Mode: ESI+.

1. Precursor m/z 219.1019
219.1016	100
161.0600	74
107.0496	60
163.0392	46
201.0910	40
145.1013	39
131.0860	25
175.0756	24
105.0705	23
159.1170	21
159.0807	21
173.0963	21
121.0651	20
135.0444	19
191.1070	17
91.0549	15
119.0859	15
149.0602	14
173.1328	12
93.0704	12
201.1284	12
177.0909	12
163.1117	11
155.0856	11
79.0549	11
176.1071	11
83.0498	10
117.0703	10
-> The ion is C13H15O3+. Estimated probability 1.00. RT = 252 s.
Assigned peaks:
m/z 219.1016 C13H15O3+ (precursor)
m/z 201.0910 C13H13O2+ (loss of H2O)
m/z 191.1070 C12H15O2+ (loss of CO)
m/z 177.0909 C11H13O2+ (loss of C2H2O)
m/z 175.0756 C11H11O2+ (loss of C2H4O)
m/z 173.0963 C12H13O+ (loss of CH2O2)
m/z 163.1117 C11H15O+ (loss of C2O2)
m/z 163.0392 C9H7O3+ (loss of C4H8)
m/z 161.0600 C10H9O2+ (loss of C3H6O)
m/z 159.0807 C11H11O+ (loss of C2H4O2)
m/z 155.0856 C12H11+ (loss of CH2O2 + H2O)
m/z 149.0602 C9H9O2+ (loss of C4H6O)
m/z 145.1013 C11H13+ (loss of C2H2O3)
m/z 135.0444 C8H7O2+ (loss of C5H8O)
m/z 131.0860 C10H11+ (loss of C3H4O3)
m/z 121.0651 C8H9O+ (loss of C5H6O2)
m/z 119.0859 C9H11+ (loss of C4H4O3)
m/z 117.0703 C9H9+ (loss of C4H6O3)
m/z 107.0496 C7H7O+ (loss of C6H8O2)
m/z 105.0705 C8H9+ (loss of C5H6O3)
m/z 93.0704 C7H9+ (loss of C6H6O3)
m/z 91.0549 C7H7+ (loss of C6H8O3)
m/z 83.0498 C5H7O+ (loss of C8H8O2)
m/z 79.0549 C6H7+ (loss of C7H8O3)

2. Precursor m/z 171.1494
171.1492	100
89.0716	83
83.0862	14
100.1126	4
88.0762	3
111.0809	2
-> The ion is C9H19N2O+. Estimated probability 1.00. RT = 253 s.
Assigned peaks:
m/z 171.1492 C9H19N2O+ (precursor)
m/z 100.1126 C6H14N+ (loss of C3H5NO)
m/z 89.0716 C3H9N2O+ (loss of C6H10)
m/z 83.0862 C6H11+ (loss of C3H8N2O)

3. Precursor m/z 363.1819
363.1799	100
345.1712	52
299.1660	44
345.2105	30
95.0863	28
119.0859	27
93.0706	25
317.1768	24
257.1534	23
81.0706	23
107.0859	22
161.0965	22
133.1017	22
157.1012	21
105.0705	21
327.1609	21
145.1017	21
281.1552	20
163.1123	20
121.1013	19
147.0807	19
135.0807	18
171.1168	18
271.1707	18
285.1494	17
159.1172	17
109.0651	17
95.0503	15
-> C20H27O6+; most likely C20H26O6 as [M+H]+. No structure assigned. Estimated probability 0.92. RT = 253 s.
Assigned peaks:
m/z 363.1799 C20H27O6+ (precursor)
m/z 345.1712 C20H25O5+ (loss of H2O)
m/z 327.1609 C20H23O4+ (loss of 2 H2O)
m/z 317.1768 C19H25O4+ (loss of CH2O2)
m/z 299.1660 C19H23O3+ (loss of CH2O2 + H2O)
m/z 285.1494 C18H21O3+ (loss of C2H6O3)
m/z 281.1552 C19H21O2+ (loss of CH6O4)
m/z 271.1707 C18H23O2+ (loss of C2H4O4)
m/z 171.1168 C13H15+ (loss of C7H12O6)
m/z 163.1123 C11H15O+
m/z 161.0965 C11H13O+
m/z 159.1172 C12H15+
m/z 157.1012 C12H13+
m/z 147.0807 C10H11O+
m/z 145.1017 C11H13+
m/z 135.0807 C9H11O+
m/z 133.1017 C10H13+
m/z 121.1013 C9H13+
m/z 119.0859 C9H11+
m/z 109.0651 C7H9O+
m/z 107.0859 C8H11+
m/z 105.0705 C8H9+
m/z 95.0863 C7H11+
m/z 95.0503 C6H7O+
m/z 93.0706 C7H9+
m/z 81.0706 C6H9+

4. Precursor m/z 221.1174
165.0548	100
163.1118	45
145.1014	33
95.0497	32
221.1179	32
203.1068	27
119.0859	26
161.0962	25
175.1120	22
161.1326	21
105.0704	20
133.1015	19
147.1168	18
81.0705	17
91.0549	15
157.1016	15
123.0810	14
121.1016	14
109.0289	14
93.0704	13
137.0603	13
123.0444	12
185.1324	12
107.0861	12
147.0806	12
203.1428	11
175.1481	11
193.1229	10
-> The ion is C13H17O3+. Estimated probability 1.00. RT = 275 s.
Assigned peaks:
m/z 221.1179 C13H17O3+ (precursor)
m/z 203.1068 C13H15O2+ (loss of H2O)
m/z 193.1229 C12H17O2+ (loss of CO)
m/z 175.1120 C12H15O+ (loss of CH2O2)
m/z 165.0548 C9H9O3+ (loss of C4H8)
m/z 163.1118 C11H15O+ (loss of C2H2O2)
m/z 161.0962 C11H13O+ (loss of C2H4O2)
m/z 157.1016 C12H13+ (loss of CH2O2 + H2O)
m/z 147.1168 C11H15+ (loss of C2H2O3)
m/z 147.0806 C10H11O+ (loss of C3H6O2)
m/z 145.1014 C11H13+ (loss of C2H4O3)
m/z 137.0603 C8H9O2+ (loss of C5H8O)
m/z 133.1015 C10H13+ (loss of C3H4O3)
m/z 123.0810 C8H11O+ (loss of C5H6O2)
m/z 123.0444 C7H7O2+ (loss of C6H10O)
m/z 121.1016 C9H13+ (loss of C4H4O3)
m/z 119.0859 C9H11+ (loss of C4H6O3)
m/z 109.0289 C6H5O2+ (loss of C7H12O)
m/z 107.0861 C8H11+ (loss of C5H6O3)
m/z 105.0704 C8H9+ (loss of C5H8O3)
m/z 95.0497 C6H7O+ (loss of C7H10O2)
m/z 93.0704 C7H9+ (loss of C6H8O3)
m/z 91.0549 C7H7+ (loss of C6H10O3)
m/z 81.0705 C6H9+ (loss of C7H8O3)

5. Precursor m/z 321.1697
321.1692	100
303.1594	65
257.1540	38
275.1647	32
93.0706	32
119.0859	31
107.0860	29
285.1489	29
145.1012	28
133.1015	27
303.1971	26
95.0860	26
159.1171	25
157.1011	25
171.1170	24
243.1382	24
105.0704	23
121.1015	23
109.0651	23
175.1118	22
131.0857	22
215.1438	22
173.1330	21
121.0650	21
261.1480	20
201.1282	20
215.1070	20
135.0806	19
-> C18H25O5+; most likely C18H24O5 as [M+H]+. No structure assigned. Estimated probability 0.89. RT = 256 s.
Assigned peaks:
m/z 321.1692 C18H25O5+ (precursor)
m/z 303.1594 C18H23O4+ (loss of H2O)
m/z 285.1489 C18H21O3+ (loss of 2 H2O)
m/z 275.1647 C17H23O3+ (loss of CH2O2)
m/z 257.1540 C17H21O2+ (loss of CH2O2 + H2O)
m/z 243.1382 C16H19O2+ (loss of C2H6O3)
m/z 215.1438 C15H19O+ (loss of C3H6O4)
m/z 215.1070 C14H15O2+ (loss of C4H10O3)
m/z 201.1282 C14H17O+ (loss of C4H8O4)
m/z 175.1118 C12H15O+ (loss of C6H10O4)
m/z 173.1330 C13H17+ (loss of C5H8O5)
m/z 171.1170 C13H15+ (loss of C5H10O5)
m/z 159.1171 C12H15+ (loss of C6H10O5)
m/z 157.1011 C12H13+ (loss of C6H12O5)
m/z 145.1012 C11H13+ (loss of C7H12O5)
m/z 135.0806 C9H11O+ (loss of C9H14O4)
m/z 133.1015 C10H13+ (loss of C8H12O5)
m/z 131.0857 C10H11+ (loss of C8H14O5)
m/z 121.1015 C9H13+
m/z 121.0650 C8H9O+
m/z 119.0859 C9H11+
m/z 109.0651 C7H9O+
m/z 107.0860 C8H11+
m/z 105.0704 C8H9+
m/z 95.0860 C7H11+
m/z 93.0706 C7H9+

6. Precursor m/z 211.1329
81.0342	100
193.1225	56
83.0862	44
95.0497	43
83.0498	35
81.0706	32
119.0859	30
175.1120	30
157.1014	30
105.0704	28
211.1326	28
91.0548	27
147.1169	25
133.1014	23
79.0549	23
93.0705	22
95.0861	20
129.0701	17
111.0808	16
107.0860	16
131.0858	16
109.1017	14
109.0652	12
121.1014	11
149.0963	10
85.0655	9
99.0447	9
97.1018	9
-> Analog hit: Brassylic acid | O=C(O)CCCCCCCCCCCC(=O)O | [M+H-H2O]+ | delta -16.0313 | -CH4. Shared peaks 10, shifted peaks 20. Ion formula C12H19O3+. The formula is firmer than the structure. RT = 275 s.
Assigned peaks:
m/z 211.1326 C12H19O3+ (precursor)
m/z 193.1225 C12H17O2+ (loss of H2O)
m/z 175.1120 C12H15O+ (loss of 2 H2O)
m/z 157.1014 C12H13+ (loss of 3 H2O)
m/z 147.1169 C11H15+ (loss of CH2O2 + H2O)
m/z 133.1014 C10H13+ (loss of C2H6O3)
m/z 131.0858 C10H11+ (loss of C2H8O3)
m/z 129.0701 C10H9+ (loss of C2H10O3)
m/z 121.1014 C9H13+ (loss of C3H6O3)
m/z 119.0859 C9H11+ (loss of C3H8O3)
m/z 111.0808 C7H11O+ (loss of C5H8O2)
m/z 109.1017 C8H13+ (loss of C4H6O3)
m/z 109.0652 C7H9O+ (loss of C5H10O2)
m/z 107.0860 C8H11+ (loss of C4H8O3)
m/z 105.0704 C8H9+ (loss of C4H10O3)
m/z 99.0447 C5H7O2+ (loss of C7H12O)
m/z 97.1018 C7H13+ (loss of C5H6O3)
m/z 95.0861 C7H11+ (loss of C5H8O3)
m/z 95.0497 C6H7O+ (loss of C6H12O2)
m/z 93.0705 C7H9+ (loss of C5H10O3)
m/z 91.0548 C7H7+ (loss of C5H12O3)
m/z 85.0655 C5H9O+ (loss of C7H10O2)
m/z 83.0862 C6H11+ (loss of C6H8O3)
m/z 83.0498 C5H7O+ (loss of C7H12O2)
m/z 81.0706 C6H9+ (loss of C6H10O3)
m/z 81.0342 C5H5O+ (loss of C7H14O2)
m/z 79.0549 C6H7+ (loss of C6H12O3)

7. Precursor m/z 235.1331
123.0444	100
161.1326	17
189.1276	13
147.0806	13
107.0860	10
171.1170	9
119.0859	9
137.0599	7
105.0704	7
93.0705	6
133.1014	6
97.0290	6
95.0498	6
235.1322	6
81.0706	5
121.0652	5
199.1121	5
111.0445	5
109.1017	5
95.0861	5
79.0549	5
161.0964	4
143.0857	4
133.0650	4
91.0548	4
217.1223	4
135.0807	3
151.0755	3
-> The ion is C14H19O3+. Estimated probability 1.00. RT = 251 s.
Assigned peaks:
m/z 235.1322 C14H19O3+ (precursor)
m/z 199.1121 C14H15O+ (loss of 2 H2O)
m/z 189.1276 C13H17O+ (loss of CH2O2)
m/z 171.1170 C13H15+ (loss of CH2O2 + H2O)
m/z 161.1326 C12H17+ (loss of C2H2O3)
m/z 147.0806 C10H11O+ (loss of C4H8O2)
m/z 137.0599 C8H9O2+ (loss of C6H10O)
m/z 133.1014 C10H13+ (loss of C4H6O3)
m/z 123.0444 C7H7O2+ (loss of C7H12O)
m/z 121.0652 C8H9O+ (loss of C6H10O2)
m/z 119.0859 C9H11+ (loss of C5H8O3)
m/z 111.0445 C6H7O2+ (loss of C8H12O)
m/z 109.1017 C8H13+ (loss of C6H6O3)
m/z 107.0860 C8H11+ (loss of C6H8O3)
m/z 105.0704 C8H9+ (loss of C6H10O3)
m/z 97.0290 C5H5O2+ (loss of C9H14O)
m/z 95.0861 C7H11+ (loss of C7H8O3)
m/z 95.0498 C6H7O+ (loss of C8H12O2)
m/z 93.0705 C7H9+ (loss of C7H10O3)
m/z 81.0706 C6H9+ (loss of C8H10O3)
m/z 79.0549 C6H7+ (loss of C8H12O3)

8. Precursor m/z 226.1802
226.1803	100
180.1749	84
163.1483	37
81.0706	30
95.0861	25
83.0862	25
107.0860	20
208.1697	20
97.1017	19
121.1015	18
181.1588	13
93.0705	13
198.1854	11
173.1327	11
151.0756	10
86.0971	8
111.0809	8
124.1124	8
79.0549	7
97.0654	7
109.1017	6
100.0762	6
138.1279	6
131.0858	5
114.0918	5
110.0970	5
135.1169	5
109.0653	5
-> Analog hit: Brassylic acid | O=C(O)CCCCCCCCCCCC(=O)O | [M+H-H2O]+ | delta -0.9840 | +HN -O. (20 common, 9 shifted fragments) That gives C13H24NO2+. The link is tentative. RT = 260 s.
Assigned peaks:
m/z 226.1803 C13H24NO2+ (precursor)
m/z 208.1697 C13H22NO+ (loss of H2O)
m/z 181.1588 C12H21O+ (loss of CH3NO)
m/z 180.1749 C12H22N+ (loss of CH2O2)
m/z 173.1327 C13H17+ (loss of 2 H2O + NH3)
m/z 163.1483 C12H19+ (loss of CH5NO2)
m/z 138.1279 C9H16N+ (loss of C4H8O2)
m/z 135.1169 C10H15+ (loss of C3H9NO2)
m/z 131.0858 C10H11+ (loss of C3H13NO2)
m/z 124.1124 C8H14N+ (loss of C5H10O2)
m/z 121.1015 C9H13+ (loss of C4H11NO2)
m/z 114.0918 C6H12NO+ (loss of C7H12O)
m/z 111.0809 C7H11O+ (loss of C6H13NO)
m/z 110.0970 C7H12N+ (loss of C6H12O2)
m/z 109.1017 C8H13+ (loss of C5H11NO2)
m/z 107.0860 C8H11+ (loss of C5H13NO2)
m/z 100.0762 C5H10NO+ (loss of C8H14O)
m/z 97.1017 C7H13+ (loss of C6H11NO2)
m/z 97.0654 C6H9O+ (loss of C7H15NO)
m/z 95.0861 C7H11+ (loss of C6H13NO2)
m/z 93.0705 C7H9+ (loss of C6H15NO2)
m/z 83.0862 C6H11+ (loss of C7H13NO2)
m/z 81.0706 C6H9+ (loss of C7H15NO2)
m/z 79.0549 C6H7+ (loss of C7H17NO2)

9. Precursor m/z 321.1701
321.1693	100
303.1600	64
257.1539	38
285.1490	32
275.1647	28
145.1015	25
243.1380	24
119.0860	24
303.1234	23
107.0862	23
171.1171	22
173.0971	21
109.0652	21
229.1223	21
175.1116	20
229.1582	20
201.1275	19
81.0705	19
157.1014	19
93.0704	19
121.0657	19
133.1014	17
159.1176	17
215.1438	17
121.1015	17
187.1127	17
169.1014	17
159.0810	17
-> C18H25O5+; most likely C18H24O5 as [M+H]+. No structure assigned. Estimated probability 0.88. RT = 249 s.
Assigned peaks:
m/z 321.1693 C18H25O5+ (precursor)
m/z 303.1600 C18H23O4+ (loss of H2O)
m/z 285.1490 C18H21O3+ (loss of 2 H2O)
m/z 275.1647 C17H23O3+ (loss of CH2O2)
m/z 257.1539 C17H21O2+ (loss of CH2O2 + H2O)
m/z 229.1223 C15H17O2+ (loss of C3H8O3)
m/z 215.1438 C15H19O+ (loss of C3H6O4)
m/z 201.1275 C14H17O+ (loss of C4H8O4)
m/z 187.1127 C13H15O+ (loss of C5H10O4)
m/z 175.1116 C12H15O+ (loss of C6H10O4)
m/z 173.0971 C12H13O+ (loss of C6H12O4)
m/z 171.1171 C13H15+ (loss of C5H10O5)
m/z 169.1014 C13H13+ (loss of C5H12O5)
m/z 159.1176 C12H15+ (loss of C6H10O5)
m/z 159.0810 C11H11O+ (loss of C7H14O4)
m/z 157.1014 C12H13+ (loss of C6H12O5)
m/z 145.1015 C11H13+ (loss of C7H12O5)
m/z 133.1014 C10H13+ (loss of C8H12O5)
m/z 121.1015 C9H13+
m/z 121.0657 C8H9O+
m/z 119.0860 C9H11+
m/z 109.0652 C7H9O+
m/z 107.0862 C8H11+
m/z 93.0704 C7H9+
m/z 81.0705 C6H9+

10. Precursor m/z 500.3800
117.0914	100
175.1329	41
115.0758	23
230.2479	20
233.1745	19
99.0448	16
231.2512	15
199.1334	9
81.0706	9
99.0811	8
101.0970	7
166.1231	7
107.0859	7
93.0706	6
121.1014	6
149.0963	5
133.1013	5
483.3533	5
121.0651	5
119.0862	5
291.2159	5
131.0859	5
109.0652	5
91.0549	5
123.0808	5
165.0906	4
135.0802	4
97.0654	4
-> The ion is C24H54NO9+. Estimated probability 1.00. RT = 274 s.
Assigned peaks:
m/z 483.3533 C24H51O9+ (loss of NH3)
m/z 230.2479 C14H32NO+
m/z 199.1334 C11H19O3+
m/z 175.1329 C9H19O3+
m/z 166.1231 C10H16NO+
m/z 149.0963 C10H13O+
m/z 135.0802 C9H11O+
m/z 133.1013 C10H13+
m/z 131.0859 C10H11+
m/z 123.0808 C8H11O+
m/z 121.1014 C9H13+
m/z 121.0651 C8H9O+
m/z 119.0862 C9H11+
m/z 117.0914 C6H13O2+
m/z 115.0758 C6H11O2+
m/z 109.0652 C7H9O+
m/z 107.0859 C8H11+
m/z 101.0970 C6H13O+
m/z 99.0811 C6H11O+
m/z 99.0448 C5H7O2+
m/z 93.0706 C7H9+
m/z 91.0549 C7H7+
m/z 81.0706 C6H9+

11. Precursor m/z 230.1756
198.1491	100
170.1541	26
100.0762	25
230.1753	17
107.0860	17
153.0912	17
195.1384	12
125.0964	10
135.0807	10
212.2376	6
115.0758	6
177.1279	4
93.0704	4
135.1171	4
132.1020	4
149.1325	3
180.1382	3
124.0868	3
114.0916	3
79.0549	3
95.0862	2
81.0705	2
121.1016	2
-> C12H24NO3+; most likely C12H23NO3 as [M+H]+. No structure assigned. Estimated probability 0.76. RT = 261 s.
Assigned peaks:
m/z 230.1753 C12H24NO3+ (precursor)
m/z 198.1491 C11H20NO2+ (loss of CH4O)
m/z 195.1384 C12H19O2+ (loss of H2O + NH3)
m/z 170.1541 C10H20NO+ (loss of C2H4O2)
m/z 153.0912 C9H13O2+ (loss of C3H11NO)
m/z 135.0807 C9H11O+ (loss of C3H13NO2)
m/z 125.0964 C8H13O+ (loss of C4H11NO2)
m/z 115.0758 C6H11O2+ (loss of C6H13NO)
m/z 107.0860 C8H11+ (loss of C4H13NO3)
m/z 100.0762 C5H10NO+ (loss of C7H14O2)

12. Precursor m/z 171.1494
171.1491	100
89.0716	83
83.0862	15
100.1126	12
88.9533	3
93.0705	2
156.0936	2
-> C9H19N2O+; most likely C9H18N2O as [M+H]+. No structure assigned. Estimated probability 0.92. RT = 273 s.
Ranked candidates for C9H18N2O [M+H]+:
2-amino-N-cyclohexylpropanamide, CC(N)C(=O)NC1CCCCC1, p=0.06
2-(methylamino)-N-(1-methylcyclopentyl)acetamide, CNCC(=O)NC1(C)CCCC1, p=0.04
1-Cyclohexyl-3-ethylurea, CCNC(=O)NC1CCCCC1, p=0.04
none of these, p=0.86
Assigned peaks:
m/z 171.1491 C9H19N2O+ (precursor)
m/z 100.1126 C6H14N+ (loss of C3H5NO)
m/z 89.0716 C3H9N2O+ (loss of C6H10)
m/z 83.0862 C6H11+ (loss of C3H8N2O)

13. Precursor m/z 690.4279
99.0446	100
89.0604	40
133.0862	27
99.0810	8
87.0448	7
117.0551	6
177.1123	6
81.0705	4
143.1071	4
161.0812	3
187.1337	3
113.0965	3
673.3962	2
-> C31H64NO15+; most likely C31H60O15 as [M+NH4]+. No structure assigned. Estimated probability 0.99. RT = 249 s.
Ranked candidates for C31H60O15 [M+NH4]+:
C#CCOCCOCCOCCOCCOCCOCCOCCOCCOCCOCCOCCOCCOCCOCCO, p=0.19
C=CC(=O)OCCOCCOCCOCCOCCOCCOCCOCCOCCOCCOCCOCCOCCOCC, p=0.06
none of these, p=0.75
Assigned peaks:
m/z 177.1123 C8H17O4+
m/z 133.0862 C6H13O3+
m/z 117.0551 C5H9O3+
m/z 99.0810 C6H11O+
m/z 99.0446 C5H7O2+
m/z 89.0604 C4H9O2+
m/z 87.0448 C4H7O2+
m/z 81.0705 C6H9+

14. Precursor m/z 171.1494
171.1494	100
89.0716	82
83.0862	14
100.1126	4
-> The ion is C9H19N2O+. Estimated probability 1.00. RT = 248 s.
Assigned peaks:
m/z 171.1494 C9H19N2O+ (precursor)
m/z 100.1126 C6H14N+ (loss of C3H5NO)
m/z 89.0716 C3H9N2O+ (loss of C6H10)
m/z 83.0862 C6H11+ (loss of C3H8N2O)

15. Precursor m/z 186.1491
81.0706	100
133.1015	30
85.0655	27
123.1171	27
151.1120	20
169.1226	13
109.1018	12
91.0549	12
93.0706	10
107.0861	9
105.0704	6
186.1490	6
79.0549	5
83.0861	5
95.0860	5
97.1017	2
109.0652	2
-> The ion is C10H20NO2+. Estimated probability 1.00. RT = 251 s.
Assigned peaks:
m/z 186.1490 C10H20NO2+ (precursor)
m/z 169.1226 C10H17O2+ (loss of NH3)
m/z 151.1120 C10H15O+ (loss of H2O + NH3)
m/z 133.1015 C10H13+ (loss of 2 H2O + NH3)
m/z 123.1171 C9H15+ (loss of CH5NO2)
m/z 109.1018 C8H13+ (loss of C2H7NO2)
m/z 107.0861 C8H11+ (loss of C2H9NO2)
m/z 105.0704 C8H9+ (loss of C2H11NO2)
m/z 95.0860 C7H11+ (loss of C3H9NO2)
m/z 93.0706 C7H9+ (loss of C3H11NO2)
m/z 91.0549 C7H7+ (loss of C3H13NO2)
m/z 85.0655 C5H9O+ (loss of C5H11NO)
m/z 83.0861 C6H11+ (loss of C4H9NO2)
m/z 81.0706 C6H9+ (loss of C4H11NO2)
m/z 79.0549 C6H7+ (loss of C4H13NO2)

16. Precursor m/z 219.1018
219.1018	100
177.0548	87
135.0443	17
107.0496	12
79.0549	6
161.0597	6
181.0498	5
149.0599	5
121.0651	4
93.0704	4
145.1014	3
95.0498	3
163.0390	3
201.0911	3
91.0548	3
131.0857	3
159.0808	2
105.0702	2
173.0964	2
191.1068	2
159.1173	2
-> The ion is C13H15O3+. Estimated probability 1.00. RT = 272 s.
Assigned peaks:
m/z 219.1018 C13H15O3+ (precursor)
m/z 177.0548 C10H9O3+ (loss of C3H6)
m/z 161.0597 C10H9O2+ (loss of C3H6O)
m/z 149.0599 C9H9O2+ (loss of C4H6O)
m/z 135.0443 C8H7O2+ (loss of C5H8O)
m/z 121.0651 C8H9O+ (loss of C5H6O2)
m/z 107.0496 C7H7O+ (loss of C6H8O2)
m/z 93.0704 C7H9+ (loss of C6H6O3)
m/z 79.0549 C6H7+ (loss of C7H8O3)

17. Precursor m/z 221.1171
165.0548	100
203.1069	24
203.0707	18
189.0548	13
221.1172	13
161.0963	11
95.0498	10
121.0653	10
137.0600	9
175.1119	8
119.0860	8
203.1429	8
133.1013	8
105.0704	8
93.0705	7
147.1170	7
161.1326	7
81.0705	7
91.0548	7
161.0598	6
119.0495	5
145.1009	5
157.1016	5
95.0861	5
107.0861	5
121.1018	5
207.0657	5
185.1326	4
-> The ion is C13H17O3+. Estimated probability 1.00. RT = 264 s.
Assigned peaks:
m/z 221.1172 C13H17O3+ (precursor)
m/z 203.1069 C13H15O2+ (loss of H2O)
m/z 175.1119 C12H15O+ (loss of CH2O2)
m/z 165.0548 C9H9O3+ (loss of C4H8)
m/z 161.0963 C11H13O+ (loss of C2H4O2)
m/z 161.0598 C10H9O2+ (loss of C3H8O)
m/z 157.1016 C12H13+ (loss of CH2O2 + H2O)
m/z 147.1170 C11H15+ (loss of C2H2O3)
m/z 145.1009 C11H13+ (loss of C2H4O3)
m/z 137.0600 C8H9O2+ (loss of C5H8O)
m/z 133.1013 C10H13+ (loss of C3H4O3)
m/z 121.1018 C9H13+ (loss of C4H4O3)
m/z 121.0653 C8H9O+ (loss of C5H8O2)
m/z 119.0860 C9H11+ (loss of C4H6O3)
m/z 119.0495 C8H7O+ (loss of C5H10O2)
m/z 107.0861 C8H11+ (loss of C5H6O3)
m/z 105.0704 C8H9+ (loss of C5H8O3)
m/z 95.0861 C7H11+ (loss of C6H6O3)
m/z 95.0498 C6H7O+ (loss of C7H10O2)
m/z 93.0705 C7H9+ (loss of C6H8O3)
m/z 91.0548 C7H7+ (loss of C6H10O3)
m/z 81.0705 C6H9+ (loss of C7H8O3)

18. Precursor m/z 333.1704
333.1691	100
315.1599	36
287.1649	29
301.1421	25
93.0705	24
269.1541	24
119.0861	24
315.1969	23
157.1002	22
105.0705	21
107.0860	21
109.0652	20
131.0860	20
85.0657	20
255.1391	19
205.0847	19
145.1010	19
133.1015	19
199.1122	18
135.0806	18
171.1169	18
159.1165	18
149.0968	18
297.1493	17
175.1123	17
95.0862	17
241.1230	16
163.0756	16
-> The ion is C19H25O5+. Estimated probability 0.99. RT = 258 s.
Assigned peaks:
m/z 333.1691 C19H25O5+ (precursor)
m/z 315.1599 C19H23O4+ (loss of H2O)
m/z 297.1493 C19H21O3+ (loss of 2 H2O)
m/z 287.1649 C18H23O3+ (loss of CH2O2)
m/z 269.1541 C18H21O2+ (loss of CH2O2 + H2O)
m/z 255.1391 C17H19O2+ (loss of C2H6O3)
m/z 241.1230 C16H17O2+ (loss of C3H8O3)
m/z 199.1122 C14H15O+ (loss of C5H10O4)
m/z 175.1123 C12H15O+ (loss of C7H10O4)
m/z 171.1169 C13H15+ (loss of C6H10O5)
m/z 163.0756 C10H11O2+ (loss of C9H14O3)
m/z 149.0968 C10H13O+ (loss of C9H12O4)
m/z 145.1010 C11H13+ (loss of C8H12O5)
m/z 135.0806 C9H11O+ (loss of C10H14O4)
m/z 133.1015 C10H13+
m/z 131.0860 C10H11+
m/z 119.0861 C9H11+
m/z 109.0652 C7H9O+
m/z 107.0860 C8H11+
m/z 105.0705 C8H9+
m/z 95.0862 C7H11+
m/z 93.0705 C7H9+
m/z 85.0657 C5H9O+

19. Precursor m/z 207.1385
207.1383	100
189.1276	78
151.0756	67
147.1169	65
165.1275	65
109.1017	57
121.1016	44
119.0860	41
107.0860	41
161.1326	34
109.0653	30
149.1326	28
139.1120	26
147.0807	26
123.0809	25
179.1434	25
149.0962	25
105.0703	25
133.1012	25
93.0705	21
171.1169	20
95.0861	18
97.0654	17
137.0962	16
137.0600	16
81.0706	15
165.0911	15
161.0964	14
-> The ion is C13H19O2+. Estimated probability 1.00. RT = 267 s.
Assigned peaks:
m/z 207.1383 C13H19O2+ (precursor)
m/z 189.1276 C13H17O+ (loss of H2O)
m/z 179.1434 C12H19O+ (loss of CO)
m/z 171.1169 C13H15+ (loss of 2 H2O)
m/z 165.1275 C11H17O+ (loss of C2H2O)
m/z 165.0911 C10H13O2+ (loss of C3H6)
m/z 161.1326 C12H17+ (loss of CH2O2)
m/z 161.0964 C11H13O+ (loss of C2H6O)
m/z 151.0756 C9H11O2+ (loss of C4H8)
m/z 149.1326 C11H17+ (loss of C2H2O2)
m/z 149.0962 C10H13O+ (loss of C3H6O)
m/z 147.1169 C11H15+ (loss of C2H4O2)
m/z 147.0807 C10H11O+ (loss of C3H8O)
m/z 139.1120 C9H15O+ (loss of C4H4O)
m/z 137.0962 C9H13O+ (loss of C4H6O)
m/z 137.0600 C8H9O2+ (loss of C5H10)
m/z 133.1012 C10H13+ (loss of C3H6O2)
m/z 123.0809 C8H11O+ (loss of C5H8O)
m/z 121.1016 C9H13+ (loss of C4H6O2)
m/z 119.0860 C9H11+ (loss of C4H8O2)
m/z 109.1017 C8H13+ (loss of C5H6O2)
m/z 109.0653 C7H9O+ (loss of C6H10O)
m/z 107.0860 C8H11+ (loss of C5H8O2)
m/z 105.0703 C8H9+ (loss of C5H10O2)
m/z 97.0654 C6H9O+ (loss of C7H10O)
m/z 95.0861 C7H11+ (loss of C6H8O2)
m/z 93.0705 C7H9+ (loss of C6H10O2)
m/z 81.0706 C6H9+ (loss of C7H10O2)

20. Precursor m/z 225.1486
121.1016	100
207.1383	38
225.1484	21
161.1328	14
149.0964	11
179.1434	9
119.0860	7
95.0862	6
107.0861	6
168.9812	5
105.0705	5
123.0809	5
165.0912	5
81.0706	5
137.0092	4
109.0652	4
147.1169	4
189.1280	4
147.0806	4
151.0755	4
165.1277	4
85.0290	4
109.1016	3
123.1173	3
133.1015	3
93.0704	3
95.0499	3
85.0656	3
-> C13H21O3+; most likely C13H20O3 as [M+H]+. No structure assigned. Estimated probability 0.93. RT = 255 s.
Assigned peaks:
m/z 225.1484 C13H21O3+ (precursor)
m/z 207.1383 C13H19O2+ (loss of H2O)
m/z 179.1434 C12H19O+ (loss of CH2O2)
m/z 165.0912 C10H13O2+ (loss of C3H8O)
m/z 161.1328 C12H17+ (loss of CH2O2 + H2O)
m/z 149.0964 C10H13O+ (loss of C3H8O2)
m/z 147.1169 C11H15+ (loss of C2H6O3)
m/z 123.0809 C8H11O+ (loss of C5H10O2)
m/z 121.1016 C9H13+ (loss of C4H8O3)
m/z 119.0860 C9H11+ (loss of C4H10O3)
m/z 109.0652 C7H9O+ (loss of C6H12O2)
m/z 107.0861 C8H11+ (loss of C5H10O3)
m/z 105.0705 C8H9+ (loss of C5H12O3)
m/z 95.0862 C7H11+ (loss of C6H10O3)
m/z 81.0706 C6H9+ (loss of C7H12O3)

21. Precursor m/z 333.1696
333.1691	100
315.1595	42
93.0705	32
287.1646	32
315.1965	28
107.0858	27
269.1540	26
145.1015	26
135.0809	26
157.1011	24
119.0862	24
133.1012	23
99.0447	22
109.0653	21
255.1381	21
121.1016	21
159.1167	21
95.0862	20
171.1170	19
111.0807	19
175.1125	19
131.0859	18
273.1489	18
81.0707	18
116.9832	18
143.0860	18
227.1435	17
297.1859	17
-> The ion is C19H25O5+. Estimated probability 1.00. RT = 264 s.
Assigned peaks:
m/z 333.1691 C19H25O5+ (precursor)
m/z 315.1595 C19H23O4+ (loss of H2O)
m/z 287.1646 C18H23O3+ (loss of CH2O2)
m/z 273.1489 C17H21O3+ (loss of C2H4O2)
m/z 269.1540 C18H21O2+ (loss of CH2O2 + H2O)
m/z 255.1381 C17H19O2+ (loss of C2H6O3)
m/z 227.1435 C16H19O+ (loss of C3H6O4)
m/z 175.1125 C12H15O+ (loss of C7H10O4)
m/z 171.1170 C13H15+ (loss of C6H10O5)
m/z 159.1167 C12H15+ (loss of C7H10O5)
m/z 157.1011 C12H13+ (loss of C7H12O5)
m/z 145.1015 C11H13+ (loss of C8H12O5)
m/z 143.0860 C11H11+ (loss of C8H14O5)
m/z 135.0809 C9H11O+ (loss of C10H14O4)
m/z 133.1012 C10H13+
m/z 131.0859 C10H11+
m/z 121.1016 C9H13+
m/z 119.0862 C9H11+
m/z 116.9832 C3HO5+
m/z 111.0807 C7H11O+
m/z 109.0653 C7H9O+
m/z 107.0858 C8H11+
m/z 99.0447 C5H7O2+
m/z 95.0862 C7H11+
m/z 93.0705 C7H9+
m/z 81.0707 C6H9+

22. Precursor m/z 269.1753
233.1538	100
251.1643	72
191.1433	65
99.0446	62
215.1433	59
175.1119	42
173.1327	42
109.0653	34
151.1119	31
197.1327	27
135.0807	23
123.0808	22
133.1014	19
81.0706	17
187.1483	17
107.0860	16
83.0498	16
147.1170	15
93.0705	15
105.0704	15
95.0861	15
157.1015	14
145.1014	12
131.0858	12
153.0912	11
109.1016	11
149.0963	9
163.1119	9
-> The ion is C15H25O4+. Estimated probability 1.00. RT = 258 s.
Assigned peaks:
m/z 251.1643 C15H23O3+ (loss of H2O)
m/z 233.1538 C15H21O2+ (loss of 2 H2O)
m/z 215.1433 C15H19O+ (loss of 3 H2O)
m/z 197.1327 C15H17+ (loss of H8O4)
m/z 191.1433 C13H19O+ (loss of C2H6O3)
m/z 187.1483 C14H19+ (loss of CH6O4)
m/z 175.1119 C12H15O+ (loss of C3H10O3)
m/z 173.1327 C13H17+ (loss of C2H8O4)
m/z 163.1119 C11H15O+ (loss of C4H10O3)
m/z 157.1015 C12H13+ (loss of C3H12O4)
m/z 153.0912 C9H13O2+ (loss of C6H12O2)
m/z 151.1119 C10H15O+ (loss of C5H10O3)
m/z 149.0963 C10H13O+ (loss of C5H12O3)
m/z 147.1170 C11H15+ (loss of C4H10O4)
m/z 145.1014 C11H13+ (loss of C4H12O4)
m/z 135.0807 C9H11O+ (loss of C6H14O3)
m/z 133.1014 C10H13+ (loss of C5H12O4)
m/z 131.0858 C10H11+ (loss of C5H14O4)
m/z 123.0808 C8H11O+ (loss of C7H14O3)
m/z 109.1016 C8H13+ (loss of C7H12O4)
m/z 109.0653 C7H9O+ (loss of C8H16O3)
m/z 107.0860 C8H11+ (loss of C7H14O4)
m/z 105.0704 C8H9+ (loss of C7H16O4)
m/z 99.0446 C5H7O2+ (loss of C10H18O2)
m/z 95.0861 C7H11+ (loss of C8H14O4)
m/z 93.0705 C7H9+ (loss of C8H16O4)
m/z 83.0498 C5H7O+ (loss of C10H18O3)
m/z 81.0706 C6H9+ (loss of C9H16O4)

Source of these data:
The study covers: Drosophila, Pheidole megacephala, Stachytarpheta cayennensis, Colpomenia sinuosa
Acquired on: Q Exactive
Latitude and longitude as deposited: 21.64 N, 158.07 W
Material: seawater dissolved organic matter
Method: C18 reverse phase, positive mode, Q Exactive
Extract: methanol (100%)
Data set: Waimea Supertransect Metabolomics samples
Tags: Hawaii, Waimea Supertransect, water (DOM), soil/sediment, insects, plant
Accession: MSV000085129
